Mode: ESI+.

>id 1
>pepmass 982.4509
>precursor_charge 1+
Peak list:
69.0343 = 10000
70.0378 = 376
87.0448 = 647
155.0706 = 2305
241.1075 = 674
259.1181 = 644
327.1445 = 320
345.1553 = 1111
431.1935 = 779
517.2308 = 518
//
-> Likely formula C44H68O23 ([M+NH4]+, ion C44H72NO23+). RT 1337 s.
Peak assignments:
517.2308 C24H37O12+
431.1935 C20H31O10+
345.1553 C16H25O8+
259.1181 C12H19O6+
241.1075 C12H17O5+
155.0706 C8H11O3+
87.0448 C4H7O2+
69.0343 C4H5O+
Structure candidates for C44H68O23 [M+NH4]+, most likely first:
CC(O)CC(=O)OC(C)CC(=O)OC(C)CC(=O)OC(C)CC(=O)OC(C)CC(=O)OC(C)CC(=O)OC(C)CC(=O)OC(C)CC(=O)OC(C)CC(=O)OC(C)CC(=O)OC(C)CC(=O)O (in silico): 0.19
other: 0.81

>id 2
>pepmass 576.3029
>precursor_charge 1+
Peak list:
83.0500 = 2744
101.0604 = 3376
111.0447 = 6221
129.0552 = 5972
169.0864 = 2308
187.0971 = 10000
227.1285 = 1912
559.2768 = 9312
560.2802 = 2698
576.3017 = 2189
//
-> Likely formula C27H42O12 ([M+NH4]+, ion C27H46NO12+). RT 1339 s.
Peak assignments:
576.3017 precursor
559.2768 C27H43O12+ (loss of NH3)
227.1285 C12H19O4+
187.0971 C9H15O4+
169.0864 C9H13O3+
129.0552 C6H9O3+
111.0447 C6H7O2+
101.0604 C5H9O2+
83.0500 C5H7O+

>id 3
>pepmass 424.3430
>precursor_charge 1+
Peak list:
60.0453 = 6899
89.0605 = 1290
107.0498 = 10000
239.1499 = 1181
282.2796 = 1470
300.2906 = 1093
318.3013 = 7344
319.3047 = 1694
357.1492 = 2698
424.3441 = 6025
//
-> The ion is C25H46NO4+. RT 1341 s.
Peak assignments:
424.3441 precursor
318.3013 C18H40NO3+
300.2906 C18H38NO2+
107.0498 C7H7O+
60.0453 C2H6NO+

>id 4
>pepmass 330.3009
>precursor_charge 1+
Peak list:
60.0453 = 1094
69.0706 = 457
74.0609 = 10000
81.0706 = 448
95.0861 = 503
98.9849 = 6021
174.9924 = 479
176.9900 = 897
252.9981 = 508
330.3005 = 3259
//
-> The ion is C19H40NO3+. RT 1342 s.
Peak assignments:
330.3005 precursor
95.0861 C7H11+
81.0706 C6H9+
74.0609 C3H8NO+
69.0706 C5H9+
60.0453 C2H6NO+

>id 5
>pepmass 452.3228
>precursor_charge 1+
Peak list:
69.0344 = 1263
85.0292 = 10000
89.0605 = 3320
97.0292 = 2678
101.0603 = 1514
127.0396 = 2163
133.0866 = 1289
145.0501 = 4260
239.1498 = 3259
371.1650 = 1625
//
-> Likely formula C22H42O8 ([M+NH4]+, ion C22H46NO8+). RT 1348 s.
Peak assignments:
239.1498 C10H23O6+
145.0501 C6H9O4+
133.0866 C6H13O3+
127.0396 C6H7O3+
101.0603 C5H9O2+
97.0292 C5H5O2+
89.0605 C4H9O2+
85.0292 C4H5O2+
69.0344 C4H5O+
Structure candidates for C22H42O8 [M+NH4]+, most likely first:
CCCCCCCCCCCCCCC(OC1OC(CO)C(O)C(O)C1O)C(=O)O (in silico): 0.12
other: 0.88

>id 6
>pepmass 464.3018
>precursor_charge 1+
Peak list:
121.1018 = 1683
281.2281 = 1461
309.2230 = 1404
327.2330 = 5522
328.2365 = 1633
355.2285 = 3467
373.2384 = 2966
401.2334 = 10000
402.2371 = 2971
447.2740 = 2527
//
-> Likely formula C26H38O6 ([M+NH4]+, ion C26H42NO6+). RT 1349 s.
Peak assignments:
401.2334 C24H33O5+ (loss of C2H9NO)
373.2384 C23H33O4+ (loss of C3H9NO2)
355.2285 C23H31O3+
327.2330 C22H31O2+
281.2281 C21H29+
121.1018 C9H13+

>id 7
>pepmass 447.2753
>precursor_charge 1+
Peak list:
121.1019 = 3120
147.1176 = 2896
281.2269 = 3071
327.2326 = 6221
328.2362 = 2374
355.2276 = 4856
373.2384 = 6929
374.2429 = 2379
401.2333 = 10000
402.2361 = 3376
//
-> The ion is C26H39O6+. RT 1349 s.
Peak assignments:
401.2333 C24H33O5+ (loss of C2H6O)
373.2384 C23H33O4+ (loss of C3H6O2)
355.2276 C23H31O3+ (loss of C3H8O3)
327.2326 C22H31O2+
281.2269 C21H29+
147.1176 C11H15+
121.1019 C9H13+

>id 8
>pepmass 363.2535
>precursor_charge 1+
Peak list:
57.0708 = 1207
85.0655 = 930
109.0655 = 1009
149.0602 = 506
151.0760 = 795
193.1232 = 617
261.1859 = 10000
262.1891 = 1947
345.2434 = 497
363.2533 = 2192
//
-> The ion is C22H35O4+. RT 1352 s.
Peak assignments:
363.2533 precursor
345.2434 C22H33O3+ (loss of H2O)
261.1859 C17H25O2+
193.1232 C12H17O2+
151.0760 C9H11O2+
149.0602 C9H9O2+
109.0655 C7H9O+
85.0655 C5H9O+
57.0708 C4H9+

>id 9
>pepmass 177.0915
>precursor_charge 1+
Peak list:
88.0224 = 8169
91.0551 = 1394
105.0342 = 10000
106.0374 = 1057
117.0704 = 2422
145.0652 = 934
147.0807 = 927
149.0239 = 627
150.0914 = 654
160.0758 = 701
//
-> The ion is C11H13O2+. RT 1354 s.
Peak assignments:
147.0807 C10H11O+ (loss of CH2O)
145.0652 C10H9O+ (loss of CH4O)
117.0704 C9H9+ (loss of C2H4O2)
105.0342 C7H5O+ (loss of C4H8O)
91.0551 C7H7+ (loss of C4H6O2)

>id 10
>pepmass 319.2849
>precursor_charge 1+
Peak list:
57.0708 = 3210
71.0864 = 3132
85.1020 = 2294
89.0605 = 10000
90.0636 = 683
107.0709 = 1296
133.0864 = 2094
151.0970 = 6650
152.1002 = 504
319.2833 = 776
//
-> The ion is C18H39O4+. Class: Organooxygen compounds. RT 1357 s.
Peak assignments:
319.2833 precursor
151.0970 C6H15O4+
107.0709 C4H11O3+
85.1020 C6H13+
71.0864 C5H11+
57.0708 C4H9+

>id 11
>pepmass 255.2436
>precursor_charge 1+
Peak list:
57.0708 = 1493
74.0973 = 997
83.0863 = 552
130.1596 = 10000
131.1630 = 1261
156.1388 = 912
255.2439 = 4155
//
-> Likely formula C15H30N2O ([M+H]+, ion C15H31N2O+). Class: Organic carbonic acids and derivatives. RT 1363 s.
Peak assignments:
255.2439 precursor
156.1388 C9H18NO+ (loss of C6H13N)
130.1596 C8H20N+
83.0863 C6H11+
74.0973 C4H12N+
57.0708 C4H9+
Structure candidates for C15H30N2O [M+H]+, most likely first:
1,1-dibutyl-3-cyclohexylurea, CCCCN(CCCC)C(=O)NC1CCCCC1: 0.32
3-cyclohexyl-1,1-bis(2-methylpropyl)urea, CC(C)CN(CC(C)C)C(=O)NC1CCCCC1: 0.17
other: 0.51

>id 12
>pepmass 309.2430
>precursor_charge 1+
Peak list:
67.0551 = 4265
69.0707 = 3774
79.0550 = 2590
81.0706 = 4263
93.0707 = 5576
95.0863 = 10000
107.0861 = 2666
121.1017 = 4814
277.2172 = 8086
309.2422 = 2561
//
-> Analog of FA 18:2;O; mass difference +12.0000, +C. So [M+H]+ of C19H32O3. The scaffold is a hypothesis. RT 1365 s.
Peak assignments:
309.2422 precursor
121.1017 C9H13+
107.0861 C8H11+
95.0863 C7H11+
93.0707 C7H9+
81.0706 C6H9+
79.0550 C6H7+
69.0707 C5H9+
67.0551 C5H7+

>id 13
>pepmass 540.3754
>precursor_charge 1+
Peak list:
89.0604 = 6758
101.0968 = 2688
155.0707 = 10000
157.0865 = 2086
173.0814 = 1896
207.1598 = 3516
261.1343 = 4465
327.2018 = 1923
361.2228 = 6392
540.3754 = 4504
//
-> Likely formula C26H50O10 ([M+NH4]+, ion C26H54NO10+). RT 1366 s.
Peak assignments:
540.3754 precursor
261.1343 C12H21O6+
207.1598 C10H23O4+
173.0814 C8H13O4+
157.0865 C8H13O3+
155.0707 C8H11O3+
101.0968 C6H13O+
89.0604 C4H9O2+
Structure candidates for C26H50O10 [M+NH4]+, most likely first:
bis[2-[2-(2-butoxyethoxy)ethoxy]ethyl] hexanedioate, CCCCOCCOCCOCCOC(=O)CCCCC(=O)OCCOCCOCCOCCCC: 0.47
other: 0.53

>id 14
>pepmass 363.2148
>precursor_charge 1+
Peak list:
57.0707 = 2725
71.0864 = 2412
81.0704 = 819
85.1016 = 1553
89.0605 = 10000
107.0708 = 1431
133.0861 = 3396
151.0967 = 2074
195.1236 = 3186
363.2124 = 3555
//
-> The ion is C19H32NaO5+. Another ion of the same compound would help confirm this. RT 1368 s.
Peak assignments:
363.2124 precursor
195.1236 C8H19O5+
151.0967 C6H15O4+
107.0708 C4H11O3+
85.1016 C6H13+
81.0704 C6H9+
71.0864 C5H11+
57.0707 C4H9+

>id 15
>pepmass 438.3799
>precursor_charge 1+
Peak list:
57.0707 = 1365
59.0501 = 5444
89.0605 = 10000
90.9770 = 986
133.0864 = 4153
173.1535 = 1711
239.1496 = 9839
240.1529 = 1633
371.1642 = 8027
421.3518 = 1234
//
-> Likely formula C23H48O6 ([M+NH4]+, ion C23H52NO6+). Class: Organooxygen compounds. RT 1372 s.
Peak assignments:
239.1496 C10H23O6+
59.0501 C3H7O+
57.0707 C4H9+
Structure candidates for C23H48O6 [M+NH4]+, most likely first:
2-[2-[2-[2-(2-tridecoxyethoxy)ethoxy]ethoxy]ethoxy]ethanol, CCCCCCCCCCCCCOCCOCCOCCOCCOCCO: 0.10
other: 0.90

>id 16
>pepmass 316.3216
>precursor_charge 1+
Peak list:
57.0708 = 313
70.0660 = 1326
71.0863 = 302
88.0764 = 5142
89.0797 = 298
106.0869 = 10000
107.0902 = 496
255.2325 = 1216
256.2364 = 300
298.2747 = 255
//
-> The ion is C19H42NO2+. RT 1373 s.

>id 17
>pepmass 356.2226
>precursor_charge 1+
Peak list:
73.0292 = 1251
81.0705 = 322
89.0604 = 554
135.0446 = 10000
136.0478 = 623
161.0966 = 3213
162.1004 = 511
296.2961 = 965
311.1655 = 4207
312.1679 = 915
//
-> Likely formula C22H26O3 ([M+NH4]+, ion C22H30NO3+). RT 1376 s.
Peak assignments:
311.1655 C20H23O3+ (loss of C2H7N)
161.0966 C11H13O+
135.0446 C8H7O2+
73.0292 C3H5O2+

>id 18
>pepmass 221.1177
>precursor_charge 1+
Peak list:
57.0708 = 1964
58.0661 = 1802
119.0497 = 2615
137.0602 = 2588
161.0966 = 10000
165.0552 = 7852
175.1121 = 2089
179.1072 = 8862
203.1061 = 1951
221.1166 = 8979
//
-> No annotation. RT 1379 s.

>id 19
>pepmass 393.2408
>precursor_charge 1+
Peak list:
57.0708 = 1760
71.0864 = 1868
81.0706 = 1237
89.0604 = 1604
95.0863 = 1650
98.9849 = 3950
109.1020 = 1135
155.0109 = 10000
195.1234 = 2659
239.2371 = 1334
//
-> The ion is C19H38O6P+. Class: Glycerophospholipids. RT 1383 s.
Peak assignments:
155.0109 C3H8O5P+
109.1020 C8H13+
98.9849 H4O4P+
95.0863 C7H11+
89.0604 C4H9O2+
81.0706 C6H9+
71.0864 C5H11+
57.0708 C4H9+
Structure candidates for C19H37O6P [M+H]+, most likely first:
CPA(16:0/0:0), CCCCCCCCCCCCCCCC(=O)OCC1COP(=O)(O)O1: 0.30
other: 0.70

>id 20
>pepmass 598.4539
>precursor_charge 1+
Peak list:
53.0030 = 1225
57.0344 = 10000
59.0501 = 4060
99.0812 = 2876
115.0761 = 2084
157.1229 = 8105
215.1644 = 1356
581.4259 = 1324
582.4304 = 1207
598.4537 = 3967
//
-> Likely formula C30H60O10 ([M+NH4]+, ion C30H64NO10+). RT 1383 s.
Peak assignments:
598.4537 precursor
215.1644 C12H23O3+
157.1229 C9H17O2+
115.0761 C6H11O2+
99.0812 C6H11O+
59.0501 C3H7O+
57.0344 C3H5O+
53.0030 C3HO+
Structure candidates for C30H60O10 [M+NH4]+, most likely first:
C=CCOCC(C)OCC(C)OCC(C)OCC(C)OCC(C)OCC(C)OCC(C)OCC(C)OCC(C)O (in silico): 0.08
C=CCOC(C)COC(C)COC(C)COC(C)COC(C)COC(C)COC(C)COC(C)COC(C)CO (in silico): 0.08
other: 0.84

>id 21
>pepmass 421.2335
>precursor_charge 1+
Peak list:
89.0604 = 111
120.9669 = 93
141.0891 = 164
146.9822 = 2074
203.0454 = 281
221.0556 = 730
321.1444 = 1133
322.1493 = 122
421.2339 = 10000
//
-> Likely formula C18H39O7P ([M+Na]+, ion C18H39NaO7P+). Class: Organic phosphoric acids and derivatives. RT 1389 s.
Peak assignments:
421.2339 precursor
221.0556 C6H15NaO5P+
203.0454 C6H13NaO4P+
146.9822 C2H5NaO4P+
141.0891 C6H14NaO2+
89.0604 C4H9O2+
Structure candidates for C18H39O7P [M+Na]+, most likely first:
Tri(butoxyethyl)phosphate, CCCCOCCOP(=O)(OCCOCCCC)OCCOCCCC: 0.17
other: 0.83

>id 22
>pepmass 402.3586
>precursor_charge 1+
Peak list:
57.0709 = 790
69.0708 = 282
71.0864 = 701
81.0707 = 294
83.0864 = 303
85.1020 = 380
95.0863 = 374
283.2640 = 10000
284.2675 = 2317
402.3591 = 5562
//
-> The ion is C23H48NO4+. RT 1391 s.
Peak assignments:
402.3591 precursor
283.2640 C18H35O2+
71.0864 C5H11+
57.0709 C4H9+
Structure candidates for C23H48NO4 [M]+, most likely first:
2-hexadecanoyloxyethyl-bis(2-hydroxyethyl)-methylazanium, CCCCCCCCCCCCCCCC(=O)OCC[N+](C)(CCO)CCO: 0.37
other: 0.63

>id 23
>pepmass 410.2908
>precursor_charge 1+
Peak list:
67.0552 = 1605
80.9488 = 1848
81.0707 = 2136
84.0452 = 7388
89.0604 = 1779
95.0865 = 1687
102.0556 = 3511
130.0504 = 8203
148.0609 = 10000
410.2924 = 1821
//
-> Likely formula C23H39NO5 ([M+H]+, ion C23H40NO5+). Class: Carboxylic acids and derivatives. RT 1396 s.
Peak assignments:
410.2924 precursor
148.0609 C5H10NO4+
130.0504 C5H8NO3+
102.0556 C4H8NO2+
95.0865 C7H11+
84.0452 C4H6NO+
81.0707 C6H9+
67.0552 C5H7+

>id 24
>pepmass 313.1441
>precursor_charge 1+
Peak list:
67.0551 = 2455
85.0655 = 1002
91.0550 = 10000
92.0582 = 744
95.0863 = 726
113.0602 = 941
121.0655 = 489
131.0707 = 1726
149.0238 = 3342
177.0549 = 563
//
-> Likely formula C19H20O4 ([M+H]+, ion C19H21O4+). RT 1397 s.
Peak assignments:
177.0549 C10H9O3+
149.0238 C8H5O3+
131.0707 C6H11O3+
121.0655 C8H9O+
113.0602 C6H9O2+
95.0863 C7H11+
91.0550 C7H7+
85.0655 C5H9O+
67.0551 C5H7+
Structure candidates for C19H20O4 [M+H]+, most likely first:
Benzyl butyl phthalate, CCCCOC(=O)c1ccccc1C(=O)OCc1ccccc1: 0.45
other: 0.55

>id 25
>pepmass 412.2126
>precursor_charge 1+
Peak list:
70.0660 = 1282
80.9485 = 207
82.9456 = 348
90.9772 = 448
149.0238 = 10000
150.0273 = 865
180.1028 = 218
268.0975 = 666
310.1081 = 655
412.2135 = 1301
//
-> Likely formula C24H29NO5 ([M+H]+, ion C24H30NO5+). Class: Benzene and substituted derivatives. RT 1397 s.
Peak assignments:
412.2135 precursor
310.1081 C18H16NO4+
268.0975 C16H14NO3+
149.0238 C8H5O3+
70.0660 C4H8N+

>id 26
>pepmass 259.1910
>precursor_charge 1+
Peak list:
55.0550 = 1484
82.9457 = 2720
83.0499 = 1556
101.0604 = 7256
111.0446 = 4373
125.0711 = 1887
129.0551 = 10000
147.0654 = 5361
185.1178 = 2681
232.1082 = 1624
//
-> Likely formula C14H26O4 ([M+H]+, ion C14H27O4+). RT 1398 s.
Peak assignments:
185.1178 C10H17O3+ (loss of C4H10O)
147.0654 C6H11O4+
129.0551 C6H9O3+
111.0446 C6H7O2+
101.0604 C5H9O2+
83.0499 C5H7O+
55.0550 C4H7+
Structure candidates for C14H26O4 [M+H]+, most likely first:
dibutyladipate, CCCCOC(=O)CCCCC(=O)OCCCC: 0.15
Diisobutyl adipate, CC(C)COC(=O)CCCCC(=O)OCC(C)C: 0.11
other: 0.74

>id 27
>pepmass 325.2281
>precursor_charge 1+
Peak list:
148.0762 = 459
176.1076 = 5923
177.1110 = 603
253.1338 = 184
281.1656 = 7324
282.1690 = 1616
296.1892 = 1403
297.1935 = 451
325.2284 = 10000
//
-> The ion is C21H29N2O+. RT 1398 s.
Peak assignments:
325.2284 precursor
296.1892 C19H24N2O+•
281.1656 C18H21N2O+ (loss of C3H8)
176.1076 C11H14NO+
148.0762 C9H10NO+

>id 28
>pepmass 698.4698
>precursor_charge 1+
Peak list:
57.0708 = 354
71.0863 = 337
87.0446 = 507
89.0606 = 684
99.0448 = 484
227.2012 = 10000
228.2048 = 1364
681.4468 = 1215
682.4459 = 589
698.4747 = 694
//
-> Likely formula C34H64O13 ([M+NH4]+, ion C34H68NO13+). RT 1400 s.
Peak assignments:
698.4747 precursor
681.4468 C34H65O13+ (loss of NH3)
227.2012 C14H27O2+
99.0448 C5H7O2+
89.0606 C4H9O2+
87.0446 C4H7O2+
Structure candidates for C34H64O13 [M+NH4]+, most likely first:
CCCCCCCCCCCC(=O)OCCOCCOCCOCCOCCOCCOCCOCCOC(=O)CCCCC(=O)O: 0.10
other: 0.90

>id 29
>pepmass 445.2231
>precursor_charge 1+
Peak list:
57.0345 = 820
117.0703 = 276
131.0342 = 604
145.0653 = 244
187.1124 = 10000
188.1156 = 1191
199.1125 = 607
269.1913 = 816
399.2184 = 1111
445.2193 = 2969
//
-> Likely formula C25H32O7 ([M+H]+, ion C25H33O7+). Class: Prenol lipids. RT 1402 s.
Peak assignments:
445.2193 precursor
399.2184 C24H31O5+ (loss of CH2O2)
269.1913 C19H25O+
199.1125 C14H15O+
187.1124 C13H15O+
131.0342 C5H7O4+
57.0345 C3H5O+

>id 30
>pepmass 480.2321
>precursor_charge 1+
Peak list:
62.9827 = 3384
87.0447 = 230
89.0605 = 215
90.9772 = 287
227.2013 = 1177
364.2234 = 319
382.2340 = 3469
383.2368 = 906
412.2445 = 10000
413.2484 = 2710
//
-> No confident match or formula. RT 1402 s.

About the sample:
Species: Cyrtopodium glutiniferum
Mass spectrometer: Q Exactive Plus
Preparation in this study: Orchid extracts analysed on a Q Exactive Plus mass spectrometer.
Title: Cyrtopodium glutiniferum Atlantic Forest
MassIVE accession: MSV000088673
